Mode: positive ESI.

{"title": "S1", "prec_mz": 644.3120, "charge": "1+", "ce": 27.5, "moz": [285.1690,81.0340,193.1220,85.0289,211.1325,95.0495,91.0546,83.0860,81.0704,79.0548,105.0701,67.0549,119.0856,61.0291,83.0496,175.1115,147.1166,157.1010,57.0342,93.0702,91.0393,55.0550,111.0806,131.0853,133.1010,97.0286,267.1585,129.0697], "h": [1.00,0.43,0.35,0.28,0.21,0.17,0.17,0.15,0.14,0.13,0.13,0.12,0.12,0.11,0.11,0.11,0.11,0.10,0.09,0.09,0.09,0.08,0.08,0.08,0.08,0.08,0.07,0.07], "ion": ["C15H25O5+","C5H5O+","C12H17O2+","C4H5O2+","C12H19O3+","C6H7O+","C7H7+","C6H11+","C6H9+","C6H7+","C8H9+","C5H7+","C9H11+","C2H5O2+","C5H7O+","C12H15O+","C11H15+","C12H13+","C3H5O+","C7H9+","C3H7O3+","C4H7+","C7H11O+","C10H11+","C10H13+","C5H5O2+","C15H23O4+","C10H9+"]}
-> C27H50NO16+; most likely C27H46O16 as [M+NH4]+. No structure assigned. Confidence 0.98.

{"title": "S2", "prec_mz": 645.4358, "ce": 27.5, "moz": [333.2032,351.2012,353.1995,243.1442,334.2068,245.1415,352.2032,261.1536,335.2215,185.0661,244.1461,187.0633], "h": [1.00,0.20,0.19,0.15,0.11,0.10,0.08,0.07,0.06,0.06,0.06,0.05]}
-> Unassigned.

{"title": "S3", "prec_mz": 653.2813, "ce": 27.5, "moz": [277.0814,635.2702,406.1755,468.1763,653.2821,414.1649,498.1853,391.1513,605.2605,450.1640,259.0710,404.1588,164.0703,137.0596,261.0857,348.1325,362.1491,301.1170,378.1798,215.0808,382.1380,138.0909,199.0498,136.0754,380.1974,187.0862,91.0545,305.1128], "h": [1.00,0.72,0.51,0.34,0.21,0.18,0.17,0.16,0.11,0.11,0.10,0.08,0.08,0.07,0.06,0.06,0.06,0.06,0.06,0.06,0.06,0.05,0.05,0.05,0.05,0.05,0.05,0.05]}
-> Unknown.

{"title": "S4", "prec_mz": 653.2967, "charge": "1+", "ce": 27.5, "moz": [621.2690,561.2487,487.2134,67.0548,533.2567,95.0496,293.2122], "h": [1.00,0.90,0.18,0.08,0.06,0.04,0.04], "ion": ["C36H37N4O6+ loss of CH4O","C34H33N4O4+ loss of C3H8O3","","C5H7+","","C6H7O+","C18H29O3+"]}
-> C37H41N4O7+; most likely C37H40N4O7 as [M+H]+. No structure assigned. Likely class: Tetrapyrroles and derivatives. Confidence 0.94.
Ranked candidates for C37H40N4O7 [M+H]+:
- C=Cc1c2[nH]c(c1C)C=C1N=C(C(=C(O)C(=O)OC)C3=NC(=CC4=NC(=C2)C(C)=C4CC)C(C)=C3C(=O)OC)C(CCC(=O)OC)C1C (14%)
- C=Cc1c(C)c2cc3nc(c4c5nc(cc6[nH]c(cc1[nH]2)c(C)c6CC)C(C)=C5C(=O)OC4(OC)C(=O)OC)C(CCC(=O)OC)C3C (8%)
- other (78%)

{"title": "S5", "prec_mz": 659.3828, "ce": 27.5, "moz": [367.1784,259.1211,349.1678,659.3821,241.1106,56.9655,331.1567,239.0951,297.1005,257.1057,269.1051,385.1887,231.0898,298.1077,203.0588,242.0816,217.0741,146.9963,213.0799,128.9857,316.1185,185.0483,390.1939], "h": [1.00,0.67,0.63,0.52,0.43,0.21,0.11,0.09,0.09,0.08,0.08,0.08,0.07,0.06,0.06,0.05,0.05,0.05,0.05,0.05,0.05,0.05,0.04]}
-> No confident match or formula.

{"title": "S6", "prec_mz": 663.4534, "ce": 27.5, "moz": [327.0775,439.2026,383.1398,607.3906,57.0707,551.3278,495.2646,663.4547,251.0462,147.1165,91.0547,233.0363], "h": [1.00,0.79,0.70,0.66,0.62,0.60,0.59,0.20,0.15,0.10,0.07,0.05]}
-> No annotation.

{"title": "S7", "prec_mz": 666.4577, "charge": "1+", "ce": 27.5, "moz": [81.0705,79.0548,91.0547,93.0703,83.0862,55.0551,107.0860,67.0550,95.0859,119.0854,105.0698,69.0706,275.2002,149.0961,121.1016,349.2362,339.2158,117.0701,109.0652,131.0857,133.1011,95.0495,613.4083,135.0805,145.1010,219.1742,247.1687,631.4200], "h": [1.00,0.77,0.65,0.64,0.56,0.54,0.54,0.50,0.38,0.38,0.38,0.37,0.32,0.29,0.27,0.25,0.25,0.25,0.25,0.23,0.23,0.23,0.23,0.22,0.22,0.19,0.18,0.17], "ion": ["C6H9+","C6H7+","C7H7+","C7H9+","C6H11+","C4H7+","C8H11+","C5H7+","C7H11+","C9H11+","C8H9+","C5H9+","C18H27O2+","C10H13O+","C9H13+","C21H33O4+","C19H31O5+","C9H9+","C7H9O+","C10H11+","C10H13+","C6H7O+","C37H57O7+ loss of 2 H2O + NH3","C9H11O+","C11H13+","C15H23O+","C16H23O2+","C37H59O8+ loss of H2O + NH3"]}
-> C37H64NO9+; most likely C37H60O9 as [M+NH4]+. No structure assigned. Confidence 0.70.

{"title": "S8", "prec_mz": 701.1502, "charge": "1+", "ce": 27.5, "moz": [539.0965,701.1495,403.0441,377.0651,347.0547,335.0546,121.0286,153.0181,283.0598,307.0593,137.0597,359.0538], "h": [1.00,0.25,0.15,0.15,0.11,0.08,0.07,0.07,0.07,0.05,0.05,0.04], "ion": ["C30H19O10+","C36H29O15+ precursor","","C21H13O7+","C20H11O6+","C19H11O6+","C7H5O2+","C7H5O4+","C16H11O5+","C18H11O5+","C8H9O2+","C21H11O6+"]}
-> C36H29O15+; most likely C36H28O15 as [M+H]+. No structure assigned. Likely class: Flavonoids. Confidence 0.96.

{"title": "S9", "prec_mz": 703.1654, "charge": "1+", "ce": 27.5, "moz": [541.1124,389.1013,153.0181,257.0441,171.0286,270.0519,67.0186,285.0394,68.9977,415.0817,286.0464,179.0338,119.0490,139.0021,121.0284,123.0440,242.0571], "h": [1.00,0.84,0.43,0.39,0.36,0.17,0.13,0.08,0.07,0.07,0.06,0.06,0.05,0.05,0.04,0.04,0.04], "ion": ["C30H21O10+","C23H17O6+","C7H5O4+","C14H9O5+","C7H7O5+","C15H10O5+•","C4H3O+","C15H9O6+","C3HO2+","C24H15O7+","","C9H7O4+","C8H7O+","","C7H5O2+","C7H7O2+",""]}
-> C36H31O15+; most likely C36H30O15 as [M+H]+. No structure assigned. Confidence 0.99.

{"title": "S10", "prec_mz": 703.1657, "charge": "1+", "ce": 27.5, "moz": [541.1122,389.1013,153.0181,171.0286,121.0284,415.0803,67.0186,270.0518,68.9978,69.0342], "h": [1.00,0.83,0.45,0.26,0.14,0.12,0.10,0.07,0.06,0.04], "ion": ["C30H21O10+","C23H17O6+","C7H5O4+","C7H7O5+","C7H5O2+","C24H15O7+","C4H3O+","","C3HO2+","C4H5O+"]}
-> C36H31O15+; most likely C36H30O15 as [M+H]+. No structure assigned. Likely class: Flavonoids. Confidence 0.99.

{"title": "S11", "prec_mz": 704.3121, "charge": "1+", "ce": 27.5, "moz": [137.0596,181.0856], "h": [1.00,0.11], "ion": ["C8H9O2+","C10H13O3+"]}
-> C32H50NO16+; most likely C32H46O16 as [M+NH4]+. No structure assigned. Likely class: Lignan glycosides. Confidence 0.99.

{"title": "S12", "prec_mz": 705.1813, "charge": "1+", "ce": 27.5, "moz": [153.0181,271.0595,423.0703,297.0389,177.0544,159.0437,543.1275,171.0287,133.0646,187.0387,147.0439,255.0281,67.0185,179.0337,245.0437,175.0751,391.1149,68.9977,111.0079,161.0595,85.0289], "h": [1.00,0.88,0.79,0.45,0.41,0.19,0.18,0.17,0.16,0.15,0.13,0.10,0.07,0.07,0.05,0.05,0.05,0.04,0.04,0.04,0.04], "ion": ["C7H5O4+","C15H11O5+","C22H15O9+","C16H9O6+","C10H9O3+","C10H7O2+","C30H23O10+","C7H7O5+","C9H9O+","C11H7O3+","C9H7O2+","","C4H3O+","C9H7O4+","C13H9O5+","C11H11O2+","","C3HO2+","C5H3O3+","C10H9O2+","C4H5O2+"]}
-> C36H33O15+; most likely C36H32O15 as [M+H]+. No structure assigned. Likely class: Flavonoids. Confidence 0.99.

{"title": "S13", "prec_mz": 718.2911, "charge": "1+", "ce": 27.5, "moz": [137.0595,187.0750,175.0750,341.1376,189.0907,129.0698,311.1272,157.0646,323.1270,131.0490,291.1005,217.0855,279.1009,174.0672,160.0514,163.0752,219.0804,263.1060,122.0362,103.0546,248.0831,270.0885,143.0487,231.0796,205.0852], "h": [1.00,0.45,0.36,0.34,0.23,0.18,0.17,0.14,0.14,0.13,0.10,0.10,0.08,0.08,0.06,0.06,0.06,0.05,0.05,0.05,0.05,0.05,0.04,0.04,0.04], "ion": ["C8H9O2+","C12H11O2+","C11H11O2+","C20H21O5+","C12H13O2+","C10H9+","C19H19O4+","C11H9O+","C20H19O4+","C9H7O+","","C13H13O3+","C18H15O3+","","","C10H11O2+","C16H11O+","C18H15O2+","","C8H7+","","","C10H7O+","","C12H13O3+"]}
-> C32H48NO17+; most likely C32H44O17 as [M+NH4]+. No structure assigned. Confidence 0.99.

{"title": "S14", "prec_mz": 718.2918, "charge": "1+", "ce": 27.5, "moz": [137.0596,187.0752,175.0752,341.1378,189.0908,129.0699,157.0647,311.1272,323.1272,131.0492,291.1009,217.0854,279.1013,174.0672,160.0517,122.0362,163.0753,263.1063,172.0514,270.0879,219.0804,248.0826,329.1371,231.0804], "h": [1.00,0.38,0.31,0.30,0.21,0.17,0.16,0.16,0.14,0.11,0.11,0.09,0.07,0.06,0.06,0.05,0.05,0.05,0.05,0.05,0.04,0.04,0.04,0.04], "ion": ["C8H9O2+","C12H11O2+","C11H11O2+","C20H21O5+","C12H13O2+","C10H9+","C11H9O+","C19H19O4+","C20H19O4+","C9H7O+","C19H15O3+","C13H13O3+","C18H15O3+","","","","C10H11O2+","C18H15O2+","","","C16H11O+","","","C17H11O+"]}
-> C32H48NO17+; most likely C32H44O17 as [M+NH4]+. No structure assigned. Likely class: Lignan glycosides. Confidence 0.99.

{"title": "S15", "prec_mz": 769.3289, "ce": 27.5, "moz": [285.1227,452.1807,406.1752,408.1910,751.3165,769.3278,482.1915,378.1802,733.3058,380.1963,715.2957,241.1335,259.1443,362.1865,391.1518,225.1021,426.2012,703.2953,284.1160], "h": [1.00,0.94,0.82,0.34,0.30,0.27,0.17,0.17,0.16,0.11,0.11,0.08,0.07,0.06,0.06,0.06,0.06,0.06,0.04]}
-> Not annotated.

{"title": "S16", "prec_mz": 902.5100, "charge": "1+", "ce": 27.5, "moz": [543.3671,335.2573,93.0702,95.0858,163.1115,81.0704,227.1274,135.1167,283.1534,67.0549,79.0547,107.0857,145.1011,121.1011,91.0546,119.0856,105.0702,69.0705,109.1013,83.0860,95.0493,117.0700,181.1222,107.0495,133.1011,261.2211,131.0853,121.0647], "h": [1.00,0.93,0.59,0.54,0.52,0.46,0.46,0.44,0.42,0.41,0.38,0.37,0.27,0.20,0.15,0.14,0.13,0.11,0.11,0.10,0.10,0.09,0.09,0.08,0.06,0.06,0.06,0.05], "ion": ["C33H51O6+","C21H35O3+","C7H9+","C7H11+","C11H15O+","C6H9+","C12H19O4+","C10H15+","C15H23O5+","C5H7+","C6H7+","C8H11+","C11H13+","C9H13+","C7H7+","C9H11+","C8H9+","C5H9+","C8H13+","C6H11+","C6H7O+","C9H9+","C11H17O2+","C7H7O+","C10H13+","C18H29O+","C10H11+","C8H9O+"]}
-> C45H76NO17+; most likely C45H72O17 as [M+NH4]+. No structure assigned. Confidence 0.93.

{"title": "S17", "prec_mz": 902.5101, "charge": "1+", "ce": 27.5, "moz": [543.3672,283.1536,163.1115,335.2573,135.1167,227.1275,95.0859,93.0703,81.0704,67.0549,79.0547,107.0857,145.1011,121.1012,91.0545,119.0856,105.0702,117.0699,69.0705,109.1014,83.0860,181.1219,95.0495,107.0495,133.1009,97.0288,131.0850,261.2210], "h": [1.00,0.84,0.83,0.80,0.76,0.76,0.72,0.67,0.55,0.51,0.47,0.46,0.42,0.27,0.24,0.20,0.18,0.18,0.16,0.16,0.15,0.14,0.11,0.09,0.09,0.08,0.08,0.07], "ion": ["C33H51O6+","C15H23O5+","C11H15O+","C21H35O3+","C10H15+","C12H19O4+","C7H11+","C7H9+","C6H9+","C5H7+","C6H7+","C8H11+","C11H13+","C9H13+","C7H7+","C9H11+","C8H9+","C9H9+","C5H9+","C8H13+","C6H11+","C11H17O2+","C6H7O+","C7H7O+","C10H13+","C5H5O2+","C10H11+","C18H29O+"]}
-> C45H76NO17+; most likely C45H72O17 as [M+NH4]+. No structure assigned. Confidence 0.93.

{"title": "S18", "prec_mz": 904.5259, "charge": "1+", "ce": 27.5, "moz": [545.3828,81.0704,81.0340,67.0549,335.2574,285.1691,211.1326,79.0548,93.0702,91.0546,85.0289,193.1221,95.0858,105.0701,95.0495,83.0861,107.0858,119.0856,131.0855,121.1012,147.1168,133.1011,83.0497,109.1015,527.3726,69.0706,157.1012,267.1586], "h": [1.00,0.65,0.58,0.56,0.55,0.54,0.47,0.45,0.45,0.45,0.44,0.41,0.36,0.35,0.28,0.25,0.24,0.23,0.21,0.21,0.19,0.18,0.16,0.15,0.14,0.14,0.14,0.14], "ion": ["C33H53O6+","C6H9+","C5H5O+","C5H7+","C21H35O3+","C15H25O5+","C12H19O3+","C6H7+","C7H9+","C7H7+","C4H5O2+","C12H17O2+","C7H11+","C8H9+","C6H7O+","C6H11+","C8H11+","C9H11+","C10H11+","C9H13+","C11H15+","C10H13+","C5H7O+","C8H13+","C33H51O5+","C5H9+","C12H13+","C15H23O4+"]}
-> C45H78NO17+; most likely C45H74O17 as [M+NH4]+. No structure assigned. Confidence 0.97.

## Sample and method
Organism listed for the study: Cycas revoluta
MS platform: Q Exactive
Dataset: Reference metabolome of Cycas revoluta, several tissues, redundant spectra removed
